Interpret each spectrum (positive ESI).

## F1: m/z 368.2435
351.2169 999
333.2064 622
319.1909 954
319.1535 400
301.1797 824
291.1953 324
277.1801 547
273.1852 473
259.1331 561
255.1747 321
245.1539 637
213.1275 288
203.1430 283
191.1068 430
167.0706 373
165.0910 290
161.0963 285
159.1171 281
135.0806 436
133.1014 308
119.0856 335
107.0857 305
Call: Likely formula C20H30O5 ([M+NH4]+, ion C20H34NO5+). Eluted at 9.8 min.
Fragment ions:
m/z 107.0857 C8H11+
m/z 119.0856 C9H11+
m/z 133.1014 C10H13+
m/z 135.0806 C9H11O+
m/z 159.1171 C12H15+
m/z 161.0963 C11H13O+
m/z 165.0910 C10H13O2+
m/z 167.0706 C9H11O3+
m/z 191.1068 C12H15O2+
m/z 203.1430 C14H19O+
m/z 255.1747 C18H23O+
m/z 273.1852 C18H25O2+ (C2H9NO3 lost)
m/z 277.1801 C17H25O3+ (C3H9NO2 lost)
m/z 291.1953 C18H27O3+ (C2H7NO2 lost)
m/z 301.1797 C19H25O3+ (CH9NO2 lost)
m/z 319.1909 C19H27O4+ (CH7NO lost)
m/z 333.2064 C20H29O4+ (H2O + NH3 lost)
m/z 351.2169 C20H31O5+ (NH3 lost)

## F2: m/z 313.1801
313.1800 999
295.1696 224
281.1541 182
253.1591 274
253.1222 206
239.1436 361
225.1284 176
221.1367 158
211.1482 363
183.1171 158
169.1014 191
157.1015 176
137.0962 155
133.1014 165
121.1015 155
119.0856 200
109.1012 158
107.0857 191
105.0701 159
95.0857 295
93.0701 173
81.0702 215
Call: The ion is C20H25O3+. Eluted at 9.8 min.
Fragment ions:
m/z 81.0702 C6H9+
m/z 93.0701 C7H9+
m/z 95.0857 C7H11+
m/z 105.0701 C8H9+
m/z 107.0857 C8H11+
m/z 109.1012 C8H13+
m/z 119.0856 C9H11+
m/z 121.1015 C9H13+
m/z 133.1014 C10H13+
m/z 137.0962 C9H13O+
m/z 157.1015 C12H13+
m/z 169.1014 C13H13+
m/z 183.1171 C14H15+
m/z 211.1482 C16H19+
m/z 225.1284 C16H17O+ (C4H8O2 lost)
m/z 239.1436 C17H19O+ (C3H6O2 lost)
m/z 253.1222 C17H17O2+ (C3H8O lost)
m/z 253.1591 C18H21O+ (C2H4O2 lost)
m/z 281.1541 C19H21O2+ (CH4O lost)
m/z 295.1696 C20H23O2+ (H2O lost)
m/z 313.1800 C20H25O3+ precursor

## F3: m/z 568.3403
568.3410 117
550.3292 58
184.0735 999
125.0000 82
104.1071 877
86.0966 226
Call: lysophosphatidylcholine; LPC 22:6; C30H50NO7P; [M+H]+. Eluted at 9.8 min.
Fragment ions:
m/z 86.0966 C5H12N+
m/z 104.1071 C5H14NO+
m/z 125.0000 C2H6O4P+
m/z 184.0735 C5H15NO4P+
m/z 550.3292 C30H49NO6P+ (H2O lost)
m/z 568.3410 C30H51NO7P+ precursor

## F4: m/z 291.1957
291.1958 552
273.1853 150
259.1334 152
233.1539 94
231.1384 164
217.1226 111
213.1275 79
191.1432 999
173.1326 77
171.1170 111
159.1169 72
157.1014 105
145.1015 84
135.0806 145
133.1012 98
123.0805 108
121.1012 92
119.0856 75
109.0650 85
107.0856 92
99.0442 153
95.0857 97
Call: The ion is C18H27O3+. Eluted at 9.9 min.
Fragment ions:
m/z 95.0857 C7H11+
m/z 99.0442 C5H7O2+
m/z 107.0856 C8H11+
m/z 109.0650 C7H9O+
m/z 119.0856 C9H11+
m/z 121.1012 C9H13+
m/z 123.0805 C8H11O+
m/z 133.1012 C10H13+
m/z 135.0806 C9H11O+
m/z 145.1015 C11H13+
m/z 157.1014 C12H13+
m/z 159.1169 C12H15+
m/z 171.1170 C13H15+
m/z 173.1326 C13H17+
m/z 191.1432 C13H19O+
m/z 213.1275 C15H17O+ (C3H10O2 lost)
m/z 217.1226 C14H17O2+ (C4H10O lost)
m/z 231.1384 C15H19O2+ (C3H8O lost)
m/z 233.1539 C15H21O2+ (C3H6O lost)
m/z 273.1853 C18H25O2+ (H2O lost)
m/z 291.1958 C18H27O3+ precursor

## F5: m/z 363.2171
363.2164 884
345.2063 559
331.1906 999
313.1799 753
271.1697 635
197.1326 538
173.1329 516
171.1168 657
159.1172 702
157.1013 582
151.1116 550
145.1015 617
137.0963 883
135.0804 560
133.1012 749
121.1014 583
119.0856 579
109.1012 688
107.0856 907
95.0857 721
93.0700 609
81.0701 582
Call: Likely formula C21H30O5 ([M+H]+, ion C21H31O5+). Eluted at 9.9 min.
Fragment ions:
m/z 81.0701 C6H9+
m/z 93.0700 C7H9+
m/z 95.0857 C7H11+
m/z 107.0856 C8H11+
m/z 109.1012 C8H13+
m/z 119.0856 C9H11+
m/z 121.1014 C9H13+
m/z 133.1012 C10H13+
m/z 135.0804 C9H11O+
m/z 137.0963 C9H13O+
m/z 145.1015 C11H13+
m/z 151.1116 C10H15O+
m/z 157.1013 C12H13+
m/z 159.1172 C12H15+
m/z 171.1168 C13H15+
m/z 173.1329 C13H17+
m/z 197.1326 C15H17+
m/z 271.1697 C18H23O2+ (C3H8O3 lost)
m/z 313.1799 C20H25O3+ (CH6O2 lost)
m/z 331.1906 C20H27O4+ (CH4O lost)
m/z 345.2063 C21H29O4+ (H2O lost)
m/z 363.2164 C21H31O5+ precursor
Candidates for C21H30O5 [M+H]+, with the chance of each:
41% ludongnin G, COC1OCC2(C)CCCC3(COC(=O)C45CC(CCC43)C(C)C5=O)C12
7% COC1CC2C3(C)CCC(OC3=O)C2(C)C23CCC(C(C)C)(C=C12)OO3
6% COC1OCC2C1(C)CCCC21COC(=O)C23CC(CCC21)C(C)C3=O
4% C=C1C2CCC3C(C2)(C(=O)OC2CCC(C)(C)C4C(OC)OCC243)C1O
42% not listed

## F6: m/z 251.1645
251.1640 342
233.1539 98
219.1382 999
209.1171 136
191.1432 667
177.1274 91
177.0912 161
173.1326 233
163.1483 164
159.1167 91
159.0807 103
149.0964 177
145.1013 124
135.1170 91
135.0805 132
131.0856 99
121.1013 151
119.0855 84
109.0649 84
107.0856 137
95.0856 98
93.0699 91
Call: Likely formula C15H22O3 ([M+H]+, ion C15H23O3+). Eluted at 9.9 min.
Fragment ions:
m/z 93.0699 C7H9+
m/z 95.0856 C7H11+
m/z 107.0856 C8H11+
m/z 109.0649 C7H9O+
m/z 119.0855 C9H11+
m/z 121.1013 C9H13+
m/z 131.0856 C10H11+
m/z 135.0805 C9H11O+
m/z 135.1170 C10H15+
m/z 145.1013 C11H13+
m/z 149.0964 C10H13O+
m/z 159.1167 C12H15+ (C3H8O3 lost)
m/z 163.1483 C12H19+ (C3H4O3 lost)
m/z 173.1326 C13H17+ (C2H6O3 lost)
m/z 177.0912 C11H13O2+ (C4H10O lost)
m/z 177.1274 C12H17O+ (C3H6O2 lost)
m/z 191.1432 C13H19O+ (C2H4O2 lost)
m/z 209.1171 C12H17O3+ (C3H6 lost)
m/z 219.1382 C14H19O2+ (CH4O lost)
m/z 233.1539 C15H21O2+ (H2O lost)
m/z 251.1640 C15H23O3+ precursor

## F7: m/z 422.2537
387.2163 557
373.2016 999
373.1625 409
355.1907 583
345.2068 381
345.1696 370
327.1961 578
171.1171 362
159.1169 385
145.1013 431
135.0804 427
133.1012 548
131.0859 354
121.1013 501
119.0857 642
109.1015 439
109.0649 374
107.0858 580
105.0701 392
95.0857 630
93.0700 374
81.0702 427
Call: Likely formula C23H32O6 ([M+NH4]+, ion C23H36NO6+). Eluted at 9.9 min.
Fragment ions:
m/z 81.0702 C6H9+
m/z 93.0700 C7H9+
m/z 95.0857 C7H11+
m/z 105.0701 C8H9+
m/z 107.0858 C8H11+
m/z 109.0649 C7H9O+
m/z 109.1015 C8H13+
m/z 119.0857 C9H11+
m/z 121.1013 C9H13+
m/z 131.0859 C10H11+
m/z 133.1012 C10H13+
m/z 135.0804 C9H11O+
m/z 145.1013 C11H13+
m/z 159.1169 C12H15+
m/z 171.1171 C13H15+
m/z 327.1961 C21H27O3+ (C2H9NO3 lost)
m/z 345.1696 C20H25O5+ (C3H11NO lost)
m/z 345.2068 C21H29O4+ (C2H7NO2 lost)
m/z 355.1907 C22H27O4+ (CH9NO2 lost)
m/z 373.2016 C22H29O5+ (CH7NO lost)
m/z 387.2163 C23H31O5+ (H2O + NH3 lost)

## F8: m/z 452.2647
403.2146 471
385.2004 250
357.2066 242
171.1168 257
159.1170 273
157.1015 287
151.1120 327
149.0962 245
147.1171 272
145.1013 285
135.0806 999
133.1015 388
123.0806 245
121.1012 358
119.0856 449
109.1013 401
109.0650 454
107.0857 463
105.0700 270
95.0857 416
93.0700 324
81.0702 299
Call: Likely formula C24H34O7 ([M+NH4]+, ion C24H38NO7+). Eluted at 9.9 min.
Fragment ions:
m/z 81.0702 C6H9+
m/z 93.0700 C7H9+
m/z 95.0857 C7H11+
m/z 105.0700 C8H9+
m/z 107.0857 C8H11+
m/z 109.0650 C7H9O+
m/z 109.1013 C8H13+
m/z 119.0856 C9H11+
m/z 121.1012 C9H13+
m/z 123.0806 C8H11O+
m/z 133.1015 C10H13+
m/z 135.0806 C9H11O+
m/z 145.1013 C11H13+
m/z 147.1171 C11H15+
m/z 149.0962 C10H13O+
m/z 151.1120 C10H15O+
m/z 157.1015 C12H13+
m/z 159.1170 C12H15+
m/z 171.1168 C13H15+
m/z 357.2066 C22H29O4+ (C2H9NO3 lost)
m/z 385.2004 C23H29O5+ (CH9NO2 lost)

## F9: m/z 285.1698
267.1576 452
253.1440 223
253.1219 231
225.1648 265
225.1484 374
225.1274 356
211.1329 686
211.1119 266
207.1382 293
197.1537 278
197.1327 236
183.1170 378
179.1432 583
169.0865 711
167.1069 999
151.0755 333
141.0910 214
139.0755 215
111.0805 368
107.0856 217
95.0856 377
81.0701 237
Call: The ion is C15H25O5+. Eluted at 9.9 min.
Fragment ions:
m/z 81.0701 C6H9+
m/z 95.0856 C7H11+
m/z 107.0856 C8H11+
m/z 111.0805 C7H11O+
m/z 139.0755 C8H11O2+
m/z 141.0910 C8H13O2+
m/z 151.0755 C9H11O2+
m/z 167.1069 C10H15O2+
m/z 169.0865 C9H13O3+
m/z 179.1432 C12H19O+
m/z 183.1170 C14H15+
m/z 197.1537 C12H21O2+ (C3H4O3 lost)
m/z 207.1382 C13H19O2+ (C2H6O3 lost)
m/z 211.1329 C12H19O3+ (C3H6O2 lost)
m/z 225.1484 C13H21O3+ (C2H4O2 lost)
m/z 253.1440 C14H21O4+ (CH4O lost)

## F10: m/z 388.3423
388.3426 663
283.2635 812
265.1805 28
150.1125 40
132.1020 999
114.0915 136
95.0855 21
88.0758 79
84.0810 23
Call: The ion is C22H46NO4+. Class: Fatty Acyls. Eluted at 9.9 min.
Fragment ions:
m/z 88.0758 C4H10NO+
m/z 114.0915 C6H12NO+
m/z 132.1020 C6H14NO2+
m/z 150.1125 C6H16NO3+
m/z 283.2635 C18H35O2+
m/z 388.3426 C22H46NO4+ precursor

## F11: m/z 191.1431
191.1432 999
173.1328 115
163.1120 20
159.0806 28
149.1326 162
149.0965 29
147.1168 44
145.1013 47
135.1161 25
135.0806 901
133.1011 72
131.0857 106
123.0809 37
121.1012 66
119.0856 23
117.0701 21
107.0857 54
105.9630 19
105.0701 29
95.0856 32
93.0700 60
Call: The ion is C13H19O+. Eluted at 9.9 min.
Fragment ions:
m/z 93.0700 C7H9+ (C6H10O lost)
m/z 107.0857 C8H11+ (C5H8O lost)
m/z 121.1012 C9H13+ (C4H6O lost)
m/z 123.0809 C8H11O+ (C5H8 lost)
m/z 131.0857 C10H11+ (C3H8O lost)
m/z 133.1011 C10H13+ (C3H6O lost)
m/z 135.0806 C9H11O+ (C4H8 lost)
m/z 145.1013 C11H13+ (C2H6O lost)
m/z 147.1168 C11H15+ (C2H4O lost)
m/z 149.1326 C11H17+ (C2H2O lost)
m/z 173.1328 C13H17+ (H2O lost)
m/z 191.1432 C13H19O+ precursor

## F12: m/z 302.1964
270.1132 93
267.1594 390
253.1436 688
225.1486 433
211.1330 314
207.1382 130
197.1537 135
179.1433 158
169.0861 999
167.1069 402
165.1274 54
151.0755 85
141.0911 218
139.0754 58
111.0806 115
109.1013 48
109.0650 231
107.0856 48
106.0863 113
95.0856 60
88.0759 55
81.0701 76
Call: The ion is C15H28NO5+. Eluted at 9.9 min.
Fragment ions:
m/z 81.0701 C6H9+
m/z 95.0856 C7H11+
m/z 107.0856 C8H11+
m/z 109.0650 C7H9O+
m/z 109.1013 C8H13+
m/z 111.0806 C7H11O+
m/z 139.0754 C8H11O2+
m/z 141.0911 C8H13O2+
m/z 151.0755 C9H11O2+
m/z 165.1274 C11H17O+
m/z 167.1069 C10H15O2+
m/z 169.0861 C9H13O3+
m/z 179.1433 C12H19O+
m/z 197.1537 C12H21O2+
m/z 207.1382 C13H19O2+ (C2H9NO3 lost)
m/z 211.1330 C12H19O3+ (C3H9NO2 lost)
m/z 225.1486 C13H21O3+ (C2H7NO2 lost)
m/z 253.1436 C14H21O4+ (CH7NO lost)
m/z 267.1594 C15H23O4+ (H2O + NH3 lost)

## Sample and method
Source given for the study: Ocean Environmental Samples
MS platform: Q Exactive
This injection: method: Q Exactive
Data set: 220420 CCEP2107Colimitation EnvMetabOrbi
